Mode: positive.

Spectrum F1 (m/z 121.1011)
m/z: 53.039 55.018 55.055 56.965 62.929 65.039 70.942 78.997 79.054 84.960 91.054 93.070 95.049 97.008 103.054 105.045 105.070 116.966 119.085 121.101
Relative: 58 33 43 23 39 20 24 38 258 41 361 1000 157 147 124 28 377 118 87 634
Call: Composition C9H13+; not identified further. Confidence 1.00. It comes off at 1.2 min.
Peak assignments: m/z 121.101 precursor | m/z 105.070 C8H9+ (loss of CH4) | m/z 93.070 C7H9+ (loss of C2H4) | m/z 91.054 C7H7+ (loss of C2H6) | m/z 79.054 C6H7+ (loss of C3H6) | m/z 55.055 C4H7+ (loss of C5H6) | m/z 53.039 C4H5+ (loss of C5H8)

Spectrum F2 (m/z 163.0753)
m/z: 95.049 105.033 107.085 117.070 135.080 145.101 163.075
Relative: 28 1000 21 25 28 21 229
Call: Composition C10H11O2+; not identified further. Confidence 1.00. It comes off at 1.3 min.
Peak assignments: m/z 163.075 precursor | m/z 105.033 C7H5O+ (loss of C3H6O)

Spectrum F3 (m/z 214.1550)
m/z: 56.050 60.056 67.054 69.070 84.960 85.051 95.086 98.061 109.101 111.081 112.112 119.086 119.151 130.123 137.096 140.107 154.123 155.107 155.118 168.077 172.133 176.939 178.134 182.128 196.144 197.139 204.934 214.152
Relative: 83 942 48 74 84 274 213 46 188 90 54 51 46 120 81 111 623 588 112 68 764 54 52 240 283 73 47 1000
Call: Unknown. It comes off at 1.3 min.

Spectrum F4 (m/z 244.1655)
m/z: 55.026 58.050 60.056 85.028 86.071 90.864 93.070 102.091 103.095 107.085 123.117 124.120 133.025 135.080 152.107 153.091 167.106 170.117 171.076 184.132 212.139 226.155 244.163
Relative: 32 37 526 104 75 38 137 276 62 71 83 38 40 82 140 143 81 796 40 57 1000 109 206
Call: Tentative composition C11H22N3O3+. Confidence 0.51. It comes off at 1.3 min.
Peak assignments: m/z 244.163 precursor | m/z 226.155 C11H20N3O2+ (loss of H2O) | m/z 212.139 C10H18N3O2+ (loss of CH4O) | m/z 184.132 C10H18NO2+ (loss of CH4N2O) | m/z 171.076 C7H11N2O3+ (loss of C4H11N) | m/z 170.117 C9H16NO2+ (loss of C2H6N2O) | m/z 167.106 C10H15O2+ (loss of CH7N3O) | m/z 153.091 C9H13O2+ (loss of C2H9N3O) | m/z 152.107 C9H14NO+ (loss of C2H8N2O2) | m/z 135.080 C9H11O+ (loss of C2H11N3O2) | m/z 123.117 C9H15+ (loss of C2H7N3O3) | m/z 107.085 C8H11+ (loss of C3H11N3O3) | m/z 102.091 C5H12NO+ (loss of C6H10N2O2) | m/z 93.070 C7H9+ (loss of C4H13N3O3) | m/z 86.071 C3H8N3+ (loss of C8H14O3) | m/z 85.028 C4H5O2+ (loss of C7H17N3O)

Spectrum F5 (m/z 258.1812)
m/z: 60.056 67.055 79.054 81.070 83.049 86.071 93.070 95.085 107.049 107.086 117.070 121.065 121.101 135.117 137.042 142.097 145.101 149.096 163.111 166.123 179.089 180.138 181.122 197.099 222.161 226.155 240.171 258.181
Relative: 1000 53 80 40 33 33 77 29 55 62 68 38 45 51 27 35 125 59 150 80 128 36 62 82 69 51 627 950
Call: Composition C12H24N3O3+; not identified further. This ion alone may not settle the call. Confidence 0.94. It comes off at 1.3 min.
Peak assignments: m/z 258.181 precursor | m/z 240.171 C12H22N3O2+ (loss of H2O) | m/z 226.155 C11H20N3O2+ (loss of CH4O) | m/z 222.161 C12H20N3O+ (loss of 2 H2O) | m/z 181.122 C11H17O2+ (loss of CH7N3O) | m/z 166.123 C10H16NO+ (loss of C2H8N2O2) | m/z 163.111 C11H15O+ (loss of CH9N3O2) | m/z 149.096 C10H13O+ (loss of C2H11N3O2) | m/z 145.101 C11H13+ (loss of CH11N3O3) | m/z 135.117 C10H15+ (loss of C2H9N3O3) | m/z 121.101 C9H13+ (loss of C3H11N3O3) | m/z 117.070 C9H9+ (loss of C3H15N3O3) | m/z 107.086 C8H11+ (loss of C4H13N3O3) | m/z 107.049 C7H7O+ (loss of C5H17N3O2) | m/z 93.070 C7H9+ (loss of C5H15N3O3) | m/z 79.054 C6H7+ (loss of C6H17N3O3) | m/z 67.055 C5H7+ (loss of C7H17N3O3)

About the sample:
Source given for the study: environmental samples
Mass spectrometer: Q Exactive
Study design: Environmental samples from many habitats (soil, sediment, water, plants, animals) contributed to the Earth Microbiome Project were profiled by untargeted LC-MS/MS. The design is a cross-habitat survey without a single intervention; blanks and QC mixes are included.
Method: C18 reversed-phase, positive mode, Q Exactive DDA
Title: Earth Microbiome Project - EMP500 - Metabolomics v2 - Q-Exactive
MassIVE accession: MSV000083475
